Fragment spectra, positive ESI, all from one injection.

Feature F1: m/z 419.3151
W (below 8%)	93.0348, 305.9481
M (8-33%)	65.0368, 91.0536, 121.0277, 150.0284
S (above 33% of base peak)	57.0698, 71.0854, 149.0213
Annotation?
Neutral formula C26H42O4 ([M+H]+); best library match Diisononyl phthalate, SMILES CC(C)CCCCCCOC(=O)c1ccccc1C(=O)OCCCCCCC(C)C. Regioisomers cannot be ruled out by MS2. Compound class: Benzene and substituted derivatives. RT 12.1 min.
Assigned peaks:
m/z 121.0277 C7H5O2+
m/z 71.0854 C5H11+
m/z 57.0698 C4H9+

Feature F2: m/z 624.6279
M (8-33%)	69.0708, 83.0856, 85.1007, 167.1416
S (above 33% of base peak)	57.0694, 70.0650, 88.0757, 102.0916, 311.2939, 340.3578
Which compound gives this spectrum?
The ion is C40H82NO3+. Likely class: Fatty Acyls. Estimated probability 0.99. RT 11.9 min.
Assigned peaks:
m/z 340.3578 C22H46NO+
m/z 311.2939 C20H39O2+
m/z 102.0916 C5H12NO+
m/z 88.0757 C4H10NO+
m/z 85.1007 C6H13+
m/z 83.0856 C6H11+
m/z 70.0650 C4H8N+
m/z 69.0708 C5H9+
m/z 57.0694 C4H9+
Structure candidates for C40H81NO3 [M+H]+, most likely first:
0.48 2-[2-hydroxyethyl(octadecyl)amino]ethyl octadecanoate, CCCCCCCCCCCCCCCCCCN(CCO)CCOC(=O)CCCCCCCCCCCCCCCCC
0.52 none of these

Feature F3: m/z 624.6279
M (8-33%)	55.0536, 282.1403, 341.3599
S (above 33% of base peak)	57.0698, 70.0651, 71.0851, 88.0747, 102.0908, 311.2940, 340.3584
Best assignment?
The ion is C40H82NO3+. Likely class: Fatty Acyls. Estimated probability 0.99. RT 12.2 min.
Assigned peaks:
m/z 340.3584 C22H46NO+
m/z 311.2940 C20H39O2+
m/z 102.0908 C5H12NO+
m/z 88.0747 C4H10NO+
m/z 71.0851 C5H11+
m/z 70.0651 C4H8N+
m/z 57.0698 C4H9+
m/z 55.0536 C4H7+
Structure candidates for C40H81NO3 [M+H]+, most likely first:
0.48 2-[2-hydroxyethyl(octadecyl)amino]ethyl octadecanoate, CCCCCCCCCCCCCCCCCCN(CCO)CCOC(=O)CCCCCCCCCCCCCCCCC
0.52 none of these

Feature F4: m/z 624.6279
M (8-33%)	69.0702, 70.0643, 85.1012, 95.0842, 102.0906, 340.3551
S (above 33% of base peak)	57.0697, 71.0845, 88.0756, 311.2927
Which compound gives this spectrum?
The ion is C40H82NO3+. Likely class: Fatty Acyls. Estimated probability 0.99. RT 12.0 min.
Assigned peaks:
m/z 311.2927 C20H39O2+
m/z 102.0906 C5H12NO+
m/z 88.0756 C4H10NO+
m/z 85.1012 C6H13+
m/z 71.0845 C5H11+
m/z 70.0643 C4H8N+
m/z 69.0702 C5H9+
m/z 57.0697 C4H9+
Structure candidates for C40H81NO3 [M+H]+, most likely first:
0.48 2-[2-hydroxyethyl(octadecyl)amino]ethyl octadecanoate, CCCCCCCCCCCCCCCCCCN(CCO)CCOC(=O)CCCCCCCCCCCCCCCCC
0.52 none of these

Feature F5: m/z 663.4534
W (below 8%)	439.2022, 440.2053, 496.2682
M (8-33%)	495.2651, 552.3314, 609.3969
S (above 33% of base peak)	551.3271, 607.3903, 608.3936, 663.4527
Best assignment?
Neutral formula C42H63O4P ([M+H]+); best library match Tris(2,4-di-tert-butylphenyl)phosphate, SMILES CC(C)(C)c1ccc(OP(=O)(Oc2ccc(C(C)(C)C)cc2C(C)(C)C)Oc2ccc(C(C)(C)C)cc2C(C)(C)C)c(C(C)(C)C)c1. (Organic acids and derivatives > Organic phosphoric acids and derivatives). RT 11.9 min.
Assigned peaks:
m/z 663.4527 C42H64O4P+ (precursor)
m/z 607.3903 C38H56O4P+
m/z 551.3271 C34H48O4P+
m/z 495.2651 C30H40O4P+
m/z 439.2022 C26H32O4P+

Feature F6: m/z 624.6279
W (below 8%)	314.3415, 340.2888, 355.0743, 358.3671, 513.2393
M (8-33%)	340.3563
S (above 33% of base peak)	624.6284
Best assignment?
The ion is C40H82NO3+. Estimated probability 0.92. RT 12.2 min.
Assigned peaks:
m/z 624.6284 C40H82NO3+ (precursor)
m/z 358.3671 C22H48NO2+
m/z 340.3563 C22H46NO+
m/z 314.3415 C20H44NO+
Structure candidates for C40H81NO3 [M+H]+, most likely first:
0.16 2-[2-hydroxyethyl(octadecyl)amino]ethyl octadecanoate, CCCCCCCCCCCCCCCCCCN(CCO)CCOC(=O)CCCCCCCCCCCCCCCCC
0.84 none of these

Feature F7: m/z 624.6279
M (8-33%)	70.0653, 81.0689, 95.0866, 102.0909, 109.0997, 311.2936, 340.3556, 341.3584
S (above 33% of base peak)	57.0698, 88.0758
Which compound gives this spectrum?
The ion is C40H82NO3+. Likely class: Fatty Acyls. Estimated probability 0.99. RT 12.2 min.
Assigned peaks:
m/z 340.3556 C22H46NO+
m/z 311.2936 C20H39O2+
m/z 102.0909 C5H12NO+
m/z 88.0758 C4H10NO+
m/z 81.0689 C6H9+
m/z 70.0653 C4H8N+
m/z 57.0698 C4H9+
Structure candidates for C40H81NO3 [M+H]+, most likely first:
0.48 2-[2-hydroxyethyl(octadecyl)amino]ethyl octadecanoate, CCCCCCCCCCCCCCCCCCN(CCO)CCOC(=O)CCCCCCCCCCCCCCCCC
0.52 none of these

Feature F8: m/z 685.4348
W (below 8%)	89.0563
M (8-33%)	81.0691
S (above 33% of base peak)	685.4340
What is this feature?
The ion is C42H63NaO4P+. Another ion of the same compound would help confirm this. Estimated probability 0.94. RT 12.0 min.
Assigned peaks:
m/z 685.4340 C42H63NaO4P+ (precursor)
m/z 81.0691 C6H9+

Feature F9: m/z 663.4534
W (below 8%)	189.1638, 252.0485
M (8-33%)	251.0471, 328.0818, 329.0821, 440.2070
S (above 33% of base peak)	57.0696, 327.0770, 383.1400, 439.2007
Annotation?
Ion C42H64O4P+, likely [M+H]+ of C42H63O4P; structure open. Likely class: Organic phosphoric acids and derivatives. Estimated probability 0.96. RT 12.0 min.
Assigned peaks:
m/z 439.2007 C26H32O4P+
m/z 383.1400 C22H24O4P+
m/z 327.0770 C18H16O4P+
m/z 251.0471 C12H12O4P+
m/z 189.1638 C14H21+
m/z 57.0696 C4H9+
Structure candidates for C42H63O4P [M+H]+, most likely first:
0.46 Tris(2,4-di-tert-butylphenyl)phosphate, CC(C)(C)c1ccc(OP(=O)(Oc2ccc(C(C)(C)C)cc2C(C)(C)C)Oc2ccc(C(C)(C)C)cc2C(C)(C)C)c(C(C)(C)C)c1
0.05 tris[2-(2,4,4-trimethylpentan-2-yl)phenyl] phosphate, CC(C)(C)CC(C)(C)c1ccccc1OP(=O)(Oc1ccccc1C(C)(C)CC(C)(C)C)Oc1ccccc1C(C)(C)CC(C)(C)C
0.49 none of these

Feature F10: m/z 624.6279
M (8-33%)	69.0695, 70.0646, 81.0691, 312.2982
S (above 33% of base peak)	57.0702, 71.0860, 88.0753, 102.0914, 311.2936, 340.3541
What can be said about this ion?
The ion is C40H82NO3+. Likely class: Fatty Acyls. Estimated probability 0.99. RT 12.1 min.
Assigned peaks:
m/z 311.2936 C20H39O2+
m/z 102.0914 C5H12NO+
m/z 88.0753 C4H10NO+
m/z 81.0691 C6H9+
m/z 71.0860 C5H11+
m/z 70.0646 C4H8N+
m/z 69.0695 C5H9+
m/z 57.0702 C4H9+
Structure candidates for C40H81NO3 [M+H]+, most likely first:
0.48 2-[2-hydroxyethyl(octadecyl)amino]ethyl octadecanoate, CCCCCCCCCCCCCCCCCCN(CCO)CCOC(=O)CCCCCCCCCCCCCCCCC
0.52 none of these

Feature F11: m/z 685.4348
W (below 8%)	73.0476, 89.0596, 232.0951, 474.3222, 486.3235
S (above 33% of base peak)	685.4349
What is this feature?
Ion C42H63NaO4P+, likely [M+Na]+ of C42H63O4P; structure open. Likely class: Organic phosphoric acids and derivatives. Another ion of the same compound would help confirm this. Estimated probability 0.91. RT 11.9 min.
Assigned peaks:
m/z 685.4349 C42H63NaO4P+ (precursor)
m/z 474.3222 C27H48NaO3P+•

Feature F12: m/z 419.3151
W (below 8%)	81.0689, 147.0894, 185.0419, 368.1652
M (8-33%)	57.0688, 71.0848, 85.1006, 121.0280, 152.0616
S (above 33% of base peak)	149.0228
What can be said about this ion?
Formula C26H42O4, ion [M+H]+. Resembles Diisononyl phthalate (C(CCCCC(C)C)COC(=O)c1ccccc1C(=O)OCCCCCCC(C)C) but not peak for peak; possibly an isomer. Belongs to Benzenoids / Benzene and substituted derivatives. RT 12.2 min.
Assigned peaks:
m/z 149.0228 C8H5O3+
m/z 121.0280 C7H5O2+
m/z 85.1006 C6H13+
m/z 71.0848 C5H11+
m/z 57.0688 C4H9+

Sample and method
Organism or sample type: Tunicata
MS platform: 6545 Q-TOF LC/MS
Preparation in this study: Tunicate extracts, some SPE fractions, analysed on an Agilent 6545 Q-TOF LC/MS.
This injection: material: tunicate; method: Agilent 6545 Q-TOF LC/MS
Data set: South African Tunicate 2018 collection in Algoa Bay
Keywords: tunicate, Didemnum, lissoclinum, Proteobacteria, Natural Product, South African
